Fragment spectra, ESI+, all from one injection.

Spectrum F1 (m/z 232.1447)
68.0493 [0.067] (C4H6N+) / 80.0496 [0.011] / 93.0575 [0.010] / 94.0652 [0.019] (C6H8N+) / 95.0605 [0.282] (C5H7N2+) / 96.0639 [0.017] / 96.0809 [0.030] (C6H10N+) / 107.0730 [0.028] / 108.0807 [0.053] (C7H10N+) / 138.0916 [0.069] (C8H12NO+) / 150.0914 [0.065] (C9H12NO+) / 174.1027 [0.053] (C10H12N3+) / 175.1093 [0.011] / 188.1075 [0.039] (C12H14NO+) / 190.1341 [0.037] (C11H16N3+) / 214.1339 [0.028] (C13H16N3+) / 215.1181 [0.013] (C13H15N2O+) / 232.1449 [1.000] (C13H18N3O+ precursor)
Call: C13H18N3O+; most likely C13H17N3O as [M+H]+. No structure assigned. Elutes at 6.9 min.

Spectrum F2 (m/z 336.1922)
68.0492 [0.023] / 95.0604 [0.309] (C5H7N2+) / 178.0973 [0.020] / 179.1179 [0.027] / 193.1336 [0.150] (C11H17N2O+) / 194.1362 [0.028] / 248.1764 [0.053] (C14H22N3O+) / 250.1918 [1.000] (C14H24N3O+) / 251.1947 [0.152] / 276.1710 [0.532] (C15H22N3O2+) / 277.1744 [0.103] / 292.2019 [0.074] (C16H26N3O2+) / 318.1833 [0.025]
Call: Best ion formula, uncertain: C17H26N3O4+. Elutes at 7.1 min.

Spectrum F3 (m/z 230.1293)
68.0498 [0.094] (C4H6N+) / 81.0445 [0.047] (C4H5N2+) / 94.0653 [0.246] (C6H8N+) / 95.0606 [0.418] (C5H7N2+) / 108.0815 [0.045] (C7H10N+) / 136.0760 [0.142] (C8H10NO+) / 171.0913 [0.047] (C11H11N2+) / 172.0873 [0.198] (C10H10N3+) / 173.0923 [0.046] / 185.1076 [0.057] (C12H13N2+) / 186.0931 [0.057] / 187.1107 [0.683] (C11H13N3+•) / 188.1183 [0.717] (C11H14N3+) / 189.1222 [0.068] / 202.1345 [0.114] (C12H16N3+) / 212.1186 [0.111] (C13H14N3+) / 230.1292 [1.000] (C13H16N3O+ precursor)
Call: C13H16N3O+; most likely C13H15N3O as [M+H]+. No structure assigned. Elutes at 7.4 min.

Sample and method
Listed for the study as a whole: Alphaproteobacteria, Gammaproteobacteria, Epsilonproteobacteria, Rubrobacteridae
MS platform: maXis
Extract: acetone extract of biomass
Material: bacterial cells
Method: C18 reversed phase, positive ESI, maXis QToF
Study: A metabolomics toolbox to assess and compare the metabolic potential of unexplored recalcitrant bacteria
